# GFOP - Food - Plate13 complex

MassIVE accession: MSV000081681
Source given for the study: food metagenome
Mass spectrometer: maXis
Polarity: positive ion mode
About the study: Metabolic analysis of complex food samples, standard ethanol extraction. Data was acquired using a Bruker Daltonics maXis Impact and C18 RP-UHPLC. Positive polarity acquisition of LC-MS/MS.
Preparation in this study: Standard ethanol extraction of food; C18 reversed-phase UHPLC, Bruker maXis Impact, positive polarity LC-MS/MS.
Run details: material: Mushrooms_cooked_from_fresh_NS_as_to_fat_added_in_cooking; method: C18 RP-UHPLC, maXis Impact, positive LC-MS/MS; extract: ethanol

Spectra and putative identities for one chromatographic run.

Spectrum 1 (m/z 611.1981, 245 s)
strong (>30%): 303.0865 [C16H15O6+]
medium (5-30%): 153.0185 [C7H5O4+] 177.0544 [C10H9O3+] 195.0287 [C9H7O5+] 301.0707 [C16H13O6+] 304.0897
weak (<5%): 85.0279 [C4H5O2+] 129.0546 [C6H9O3+] 263.0551 [C13H11O6+] 302.0742
Annotation: Neutral formula C28H34O15 ([M+H]+); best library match Hesperidin, SMILES COc1ccc(C2CC(=O)c3c(O)cc(OC4OC(COC5OC(C)C(O)C(O)C5O)C(O)C(O)C4O)cc3O2)cc1O. Alternative with the same formula: Neohesperidin (COc1ccc(C2CC(=O)c3c(O)cc(OC4OC(CO)C(O)C(O)C4OC4OC(C)C(O)C(O)C4O)cc3O2)cc1O). Belongs to Phenylpropanoids and polyketides / Flavonoids.

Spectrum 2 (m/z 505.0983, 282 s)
strong (>30%): 329.0653 [C17H13O7+ (C6H8O6 lost)]
medium (5-30%): 314.0411 [C16H10O7+•] 330.0704 505.0983 [C23H21O13+ (precursor)]
weak (<5%): 315.0458 331.0753 345.0546
Annotation: C23H21O13+; most likely C23H20O13 as [M+H]+. No structure assigned. (p = 1.00)

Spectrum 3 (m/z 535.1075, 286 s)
strong (>30%): 359.0755 [C18H15O8+ (C6H8O6 lost)]
medium (5-30%): 344.0524 [C17H12O8+•] 345.0598 [C17H13O8+ (C7H10O6 lost)] 360.0804
weak (<5%): 361.0783 535.1075 [C24H23O14+ (precursor)]
Annotation: C24H23O14+; most likely C24H22O14 as [M+H]+. No structure assigned. Class: Flavonoids. (p = 0.99).
Structure candidates for C24H22O14 [M+H]+, most likely first: COc1cc(-c2oc3cc4c(c(O)c3c(=O)c2OC)OCO4)ccc1OC1OC(C(=O)O)C(O)C(O)C1O: 0.13; something else: 0.87

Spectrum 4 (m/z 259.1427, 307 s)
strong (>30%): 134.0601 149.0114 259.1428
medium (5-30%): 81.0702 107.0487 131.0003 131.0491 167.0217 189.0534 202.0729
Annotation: Unassigned.

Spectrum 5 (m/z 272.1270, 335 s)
strong (>30%): 135.0432 [C8H7O2+ (C8H11NO lost)] 143.0490 [C10H7O+ (C6H11NO2 lost)] 201.0536 [C12H9O3+ (C4H9N lost)]
medium (5-30%): 115.0546 [C9H7+ (C7H11NO3 lost)] 137.0790 159.0438 [C10H7O2+ (C6H11NO lost)] 171.0456 173.0576 202.0573 272.1294 [C16H18NO3+ (precursor)]
Annotation: Neutral formula C16H17NO3 ([M+H]+); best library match Piperyline, SMILES O=C(C=CC=Cc1ccc2c(c1)OCO2)N1CCCC1. Class: Organoheterocyclic compounds > Benzodioxoles.

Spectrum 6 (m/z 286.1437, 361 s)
strong (>30%): 135.0439 [C8H7O2+ (C9H13NO lost)] 201.0546 [C12H9O3+ (C5H11N lost)]
medium (5-30%): 115.0540 [C9H7+ (C8H13NO3 lost)] 143.0488 [C10H7O+ (C7H13NO2 lost)] 159.0434 [C10H7O2+ (C7H13NO lost)] 171.0439 [C11H7O2+ (C6H13NO lost)] 173.0596 [C11H9O2+ (C6H11NO lost)] 202.0578 286.1439 [C17H20NO3+ (precursor)]
weak (<5%): 151.0991
Annotation: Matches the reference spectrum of Piperine. Formula C17H19NO3, ion [M+H]+, structure O=C(C=CC=Cc1ccc2c(c1)OCO2)N1CCCCC1. Regioisomers cannot be ruled out by MS2. Belongs to Alkaloids and derivatives.

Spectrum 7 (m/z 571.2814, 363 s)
strong (>30%): 286.1442 [C17H20NO3+]
medium (5-30%): 201.0548 [C12H9O3+] 287.1483
weak (<5%): 135.0413 202.0569 283.0931 288.1578
Annotation: Composition C34H39N2O6+; not identified further. Class: Benzodioxoles. (p = 1.00)

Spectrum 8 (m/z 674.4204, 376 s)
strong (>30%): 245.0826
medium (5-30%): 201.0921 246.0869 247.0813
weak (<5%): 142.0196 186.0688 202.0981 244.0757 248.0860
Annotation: No annotation.

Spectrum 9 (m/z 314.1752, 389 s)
strong (>30%): 131.0491 [C9H7O+ (C10H17NO2 lost)]
medium (5-30%): 103.0540 [C8H7+] 132.0519 138.0900 161.0593 [C10H9O2+ (C9H15NO lost)] 314.1755 [C19H24NO3+ (precursor)]
weak (<5%): 105.0331 135.0426 149.0589 [C9H9O2+ (C10H15NO lost)] 153.1156
Annotation: Composition C19H24NO3+; not identified further. Class: Benzodioxoles. (p = 1.00)

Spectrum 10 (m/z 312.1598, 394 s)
strong (>30%): 141.0699 [C11H9+ (C8H13NO3 lost)] 169.0642 [C12H9O+ (C7H13NO2 lost)] 227.0692 [C14H11O3+ (C5H11N lost)]
medium (5-30%): 112.0754 [C6H10NO+] 131.0483 [C9H7O+ (C10H15NO2 lost)] 149.0134 161.0599 [C10H9O2+ (C9H13NO lost)] 170.0676 197.0594 [C13H9O2+ (C6H13NO lost)] 199.0751 [C13H11O2+ (C6H11NO lost)]
Annotation: Composition C19H22NO3+; not identified further. Class: Benzodioxoles. (p = 1.00)

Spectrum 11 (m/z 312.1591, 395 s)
strong (>30%): 141.0695 [C11H9+ (C8H13NO3 lost)] 169.0649 [C12H9O+ (C7H13NO2 lost)] 227.0704 [C14H11O3+ (C5H11N lost)]
medium (5-30%): 103.0550 [C8H7+] 112.0745 131.0495 [C9H7O+ (C10H15NO2 lost)] 142.0729 170.0677 197.0592 [C13H9O2+ (C6H13NO lost)] 199.0763
Annotation: Composition C19H22NO3+; not identified further. Class: Benzodioxoles. (p = 1.00)

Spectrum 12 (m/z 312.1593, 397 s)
strong (>30%): 141.0700 [C11H9+ (C8H13NO3 lost)] 169.0646 [C12H9O+ (C7H13NO2 lost)] 227.0710 [C14H11O3+ (C5H11N lost)]
medium (5-30%): 103.0546 [C8H7+] 112.0752 [C6H10NO+] 131.0489 [C9H7O+ (C10H15NO2 lost)] 142.0732 170.0674 197.0596 [C13H9O2+ (C6H13NO lost)] 199.0754 [C13H11O2+ (C6H11NO lost)]
Annotation: Composition C19H22NO3+; not identified further. Class: Benzodioxoles. (p = 1.00)

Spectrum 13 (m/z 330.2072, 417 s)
strong (>30%): 135.0438 [C8H7O2+ (C12H21NO lost)]
medium (5-30%): 98.0605 [C5H8NO+] 131.0009 136.0480 149.0588 [C9H9O2+ (C11H19NO lost)] 208.1673 330.2078 [C20H28NO3+ (precursor)]
weak (<5%): 131.0520 191.0243 195.0175
Annotation: Composition C20H28NO3+; not identified further. Class: Benzodioxoles. (p = 1.00)

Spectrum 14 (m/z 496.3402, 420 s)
strong (>30%): 184.0734 [C5H15NO4P+]
medium (5-30%): 104.1072 [C5H14NO+] 125.0004 [C2H6O4P+] 185.0769 478.3287 [C24H49NO6P+ (H2O lost)] 496.3400 [C24H51NO7P+ (precursor)]
weak (<5%): 86.0965 [C5H12N+] 258.1085 313.2749 [C19H37O3+ (C5H14NO4P lost)] 479.3349
Annotation: Fragments are those of a lysophosphatidylcholine. Mass fits LPC 16:0, C24H50NO7P, as [M+H]+. Branching and the place of the chain on the backbone are not determined.

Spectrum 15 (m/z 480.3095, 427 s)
strong (>30%): 339.2907 [C21H39O3+ (C2H8NO4P lost)]
medium (5-30%): 308.2963 313.2736 [C19H37O3+ (C4H10NO4P lost)] 340.2925
weak (<5%): 97.0997 173.0229
Annotation: Fragments are those of a lysophosphatidylethanolamine. Mass fits LPE 18:1, C23H46NO7P, as [M+H]+. The chain is known only by its carbons and double bonds.

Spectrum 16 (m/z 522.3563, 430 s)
strong (>30%): 184.0730 [C5H15NO4P+]
medium (5-30%): 104.1066 [C5H14NO+] 185.0773 504.3470 522.3547 [C26H53NO7P+ (precursor)]
weak (<5%): 86.0973 [C5H12N+] 124.9996 [C2H6O4P+] 258.1104 339.2873 433.2890
Annotation: Lipid: LPC 18:1 (C26H52NO7P, [M+H]+). Double-bond position and branching are not determined.

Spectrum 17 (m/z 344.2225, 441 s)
strong (>30%): 135.0433 [C8H7O2+] 344.2215 [C21H30NO3+ (precursor)]
medium (5-30%): 112.0761 [C6H10NO+] 136.0487 145.0659 222.1867
weak (<5%): 105.0322 149.0103 223.1884
Annotation: [M+H]+ of C21H29NO3. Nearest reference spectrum Piperolein B, O=C(CCCCCCC=Cc1ccc2c(c1)OCO2)N1CCCCC1; the fit is partial, so an isomer is as likely. Belongs to Organoheterocyclic compounds > Benzodioxoles.

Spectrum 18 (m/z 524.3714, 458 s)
strong (>30%): 184.0735 [C5H15NO4P+]
medium (5-30%): 86.0966 [C5H12N+] 104.1073 [C5H14NO+] 185.0774 506.3658 524.3705 [C26H55NO7P+ (precursor)]
weak (<5%): 125.0012 184.0288 186.0774 341.3073
Annotation: Fragments are those of a lysophosphatidylcholine. Mass fits LPC 18:0, C26H54NO7P, as [M+H]+.

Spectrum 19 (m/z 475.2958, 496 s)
strong (>30%): 251.0470 [C12H12O4P+] 307.1103 [C16H20O4P+ (C12H24 lost)] 363.1721 [C20H28O4P+ (C8H16 lost)] 364.1742
medium (5-30%): 252.0507 308.1139 419.2332 [C24H36O4P+ (C4H8 lost)]
weak (<5%): 269.0555
Annotation: C28H44O4P+; most likely C28H43O4P as [M+H]+. No structure assigned. Class: Organic phosphoric acids and derivatives. (p = 0.90).
Structure candidates for C28H43O4P [M+H]+, most likely first: bis(2,4-ditert-butylphenyl) hydrogen phosphate, CC(C)(C)c1ccc(OP(=O)(O)Oc2ccc(C(C)(C)C)cc2C(C)(C)C)c(C(C)(C)C)c1: 0.30; bis(2,6-ditert-butylphenyl) hydrogen phosphate, CC(C)(C)c1cccc(C(C)(C)C)c1OP(=O)(O)Oc1c(C(C)(C)C)cccc1C(C)(C)C: 0.07; CC(C)(C)CC(C)(C)c1ccc(OP(=O)(O)Oc2ccc(C(C)(C)CC(C)(C)C)cc2)cc1: 0.04; bis(3,5-ditert-butylphenyl) hydrogen phosphate, CC(C)(C)c1cc(OP(=O)(O)Oc2cc(C(C)(C)C)cc(C(C)(C)C)c2)cc(C(C)(C)C)c1: 0.03; something else: 0.56

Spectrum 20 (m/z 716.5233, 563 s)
strong (>30%): 575.5034 [C37H67O4+ (C2H8NO4P lost)] 576.5053
medium (5-30%): 306.2816 577.5117 578.5170
weak (<5%): 95.0877 121.1011 184.0716 239.2383 263.2335
Annotation: Fragments are those of a phosphatidylethanolamine. Mass fits PE 34:2, C39H74NO8P, as [M+H]+.

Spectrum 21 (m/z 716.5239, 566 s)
strong (>30%): 575.5046 [C37H67O4+ (C2H8NO4P lost)] 576.5069
medium (5-30%): 263.2346 577.5122
weak (<5%): 95.0852 123.1171 239.2355 264.2404 306.2787 337.2769
Annotation: Lipid: PE 34:2 (C39H74NO8P, [M+H]+).

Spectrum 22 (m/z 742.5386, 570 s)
strong (>30%): 601.5203 [C39H69O4+ (C2H8NO4P lost)] 602.5213
medium (5-30%): 95.0853 [C7H11+] 265.2518 [C18H33O+] 306.2801 [C20H36NO+] 308.2954 [C20H38NO+] 599.5002 [C39H67O4+ (C2H10NO4P lost)] 600.5104 [C35H71NO4P+ (C6H6O4 lost)] 603.5336 [C39H71O4+ (C2H6NO4P lost)] 604.5399
Annotation: Fragments are those of a phosphatidylethanolamine. Mass fits PE 36:3, C41H76NO8P, as [M+H]+. Sum composition; the individual chains are not resolved.

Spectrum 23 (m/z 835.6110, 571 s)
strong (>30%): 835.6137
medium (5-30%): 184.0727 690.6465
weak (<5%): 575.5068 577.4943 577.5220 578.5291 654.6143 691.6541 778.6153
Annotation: No confident match or formula.

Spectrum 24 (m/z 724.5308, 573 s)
strong (>30%): 361.2752
medium (5-30%): 131.0846 [C10H11+] 135.1180 184.0737 [C5H15NO4P+] 279.2708 362.2771 364.2605 [C18H39NO4P+] 542.4960 583.5096 [C39H67O3+ (C2H8NO4P lost)] 666.4780
Annotation: Composition C41H75NO7P+; not identified further. Class: Glycerophospholipids. (p = 0.99)

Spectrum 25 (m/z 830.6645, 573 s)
strong (>30%): 689.6429 [C45H85O4+ (C2H8NO4P lost)] 690.6490
medium (5-30%): 184.0738 [C5H15NO4P+] 308.2928 691.6544 827.7054 828.7198
weak (<5%): 265.2503 339.2860 425.3963
Annotation: Composition C47H93NO8P+; not identified further. Class: Glycerophospholipids. (p = 0.99)

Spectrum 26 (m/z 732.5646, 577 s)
strong (>30%): 280.2629 [C18H34NO+] 552.4996 [C34H66NO4+ (C6H12O6 lost)] 553.5027 570.5088 [C34H68NO5+ (C6H10O5 lost)]
medium (5-30%): 262.2527 [C18H32N+] 272.2591 [C16H34NO2+] 281.2660 298.2740 [C18H36NO2+] 534.4891 [C34H64NO3+ (C6H14O7 lost)] 571.5131
Annotation: C40H78NO10+; most likely C40H77NO10 as [M+H]+. No structure assigned. Class: Sphingolipids. (p = 0.99)

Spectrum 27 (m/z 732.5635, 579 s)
strong (>30%): 262.2534 [C18H32N+] 280.2644 [C18H34NO+] 552.4996 [C34H66NO4+ (C6H12O6 lost)] 553.5016 570.5092 [C34H68NO5+ (C6H10O5 lost)]
medium (5-30%): 263.2400 281.2685 298.2742 [C18H36NO2+] 534.4847 571.5140
Annotation: C40H78NO10+; most likely C40H77NO10 as [M+H]+. No structure assigned. Class: Sphingolipids. (p = 0.99)

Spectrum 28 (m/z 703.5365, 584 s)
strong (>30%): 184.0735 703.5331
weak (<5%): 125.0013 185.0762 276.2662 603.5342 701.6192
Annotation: No annotation.

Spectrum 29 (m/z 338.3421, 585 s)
strong (>30%): 83.0855 [C6H11+] 97.1011 [C7H13+] 100.0757 [C5H10NO+] 111.0805 [C7H11O+] 114.0913 [C6H12NO+] 121.1009 [C9H13+] 128.1063 [C7H14NO+] 135.1166 [C10H15+] 149.1323 [C11H17+ (C11H27NO lost)] 338.3427 [C22H44NO+ (precursor)]
Annotation: Composition C22H44NO+; not identified further. Class: Fatty Acyls. (p = 1.00)

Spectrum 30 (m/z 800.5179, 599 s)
strong (>30%): 146.9816 [C2H5NaO4P+] 184.0733 617.4537 618.4606 [C35H66NNaO4P+ (C9H10O4 lost)] 741.4482 [C41H67NaO8P+ (C3H9N lost)] 800.5209 [C44H76NNaO8P+ (precursor)]
medium (5-30%): 86.0952 595.4732 [C39H63O4+] 742.4566 [C41H68NaO8P+•] 798.5609
Annotation: Composition C44H76NNaO8P+; not identified further. Class: Glycerophospholipids. (p = 0.98)

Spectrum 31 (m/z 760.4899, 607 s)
strong (>30%): 120.9664 164.0092 [C2H8NNaO4P+] 184.0728 597.4871 619.4683 [C39H64NaO4+ (C2H8NO4P lost)] 620.4749 [C35H68NNaO4P+ (C6H4O4 lost)] 717.4460 [C39H67NaO8P+ (C2H5N lost)] 760.4869 [C41H72NNaO8P+ (precursor)]
medium (5-30%): 598.4932 718.4471
Annotation: Composition C41H72NNaO8P+; not identified further. Class: Glycerophospholipids. (p = 0.98)

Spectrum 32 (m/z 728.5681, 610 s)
strong (>30%): 276.2685 [C19H34N+]
medium (5-30%): 259.2416 [C19H31+] 272.2584 [C16H34NO2+] 277.2715 294.2790 [C19H36NO+] 368.3163 [C22H42NO3+] 530.4938 [C35H64NO2+ (C6H14O7 lost)] 531.4963 548.5039 [C35H66NO3+ (C6H12O6 lost)] 710.5565 [C41H76NO8+ (H2O lost)]
Annotation: Lipid HexCer 35:2;O3 (C41H77NO9, [M+H]+); chains and positions are not fixed. (p = 0.96)

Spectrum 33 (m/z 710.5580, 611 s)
strong (>30%): 276.2691 [C19H34N+]
medium (5-30%): 259.2412 [C19H31+] 272.2575 [C16H34NO2+] 277.2695 294.2795 [C19H36NO+] 368.3160 [C22H42NO3+] 530.4945 [C35H64NO2+ (C6H12O6 lost)] 531.4976 532.5033 710.5519 [C41H76NO8+ (precursor)]
Annotation: Composition C41H76NO8+; not identified further. Class: Sphingolipids. (p = 0.99)

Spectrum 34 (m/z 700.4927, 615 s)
strong (>30%): 559.4735 [C36H63O4+ (C2H8NO4P lost)]
medium (5-30%): 184.0738 [C5H15NO4P+] 225.2243 264.2726 337.2718 338.2804 [C17H41NO3P+] 364.2624 560.4754 561.4780 698.4635
Annotation: Composition C38H71NO8P+; not identified further. Class: Glycerophospholipids. (p = 1.00)

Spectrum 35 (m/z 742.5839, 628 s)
strong (>30%): 276.2687 [C19H34N+] 544.5091 [C36H66NO2+ (C6H14O7 lost)]
medium (5-30%): 259.2413 [C19H31+] 277.2698 286.2749 [C17H36NO2+] 290.2831 [C20H36N+] 382.3336 545.5166 [C36H67NO2+•] 562.5186 [C36H68NO3+ (C6H12O6 lost)] 724.5737 [C42H78NO8+ (H2O lost)]
Annotation: Lipid HexCer 36:2;O3 (C42H79NO9, [M+H]+); chains and positions are not fixed. (p = 0.95)

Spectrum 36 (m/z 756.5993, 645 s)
strong (>30%): 184.0734 276.2697
medium (5-30%): 259.2414 [C19H31+] 277.2720 294.2789 [C19H36NO+] 300.2893 [C18H38NO2+] 396.3472 [C17H43FN7O2+] 558.5228 576.5330 738.5901 [C42H73FN9O+ (H2O lost)]
Annotation: Level 4: C42H74FN9O2 | [M+H]+.

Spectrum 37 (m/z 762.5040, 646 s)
strong (>30%): 120.9654 164.0079 [C2H8NNaO4P+] 599.5040 [C39H67O4+ (C2H7NNaO4P lost)] 621.4855 622.4894 719.4634 [C39H69NaO8P+ (C2H5N lost)] 762.5056 [C41H74NNaO8P+ (precursor)]
medium (5-30%): 439.2203 [C21H37NaO6P+] 600.5075 720.4673 [C39H70NaO8P+•]
Annotation: C41H74NNaO8P+; most likely C41H74NO8P as [M+Na]+. No structure assigned. Class: Glycerophospholipids. (p = 0.95)

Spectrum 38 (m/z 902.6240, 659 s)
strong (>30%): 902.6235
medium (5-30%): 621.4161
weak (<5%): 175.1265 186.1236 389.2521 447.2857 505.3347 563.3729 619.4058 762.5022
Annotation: No annotation.
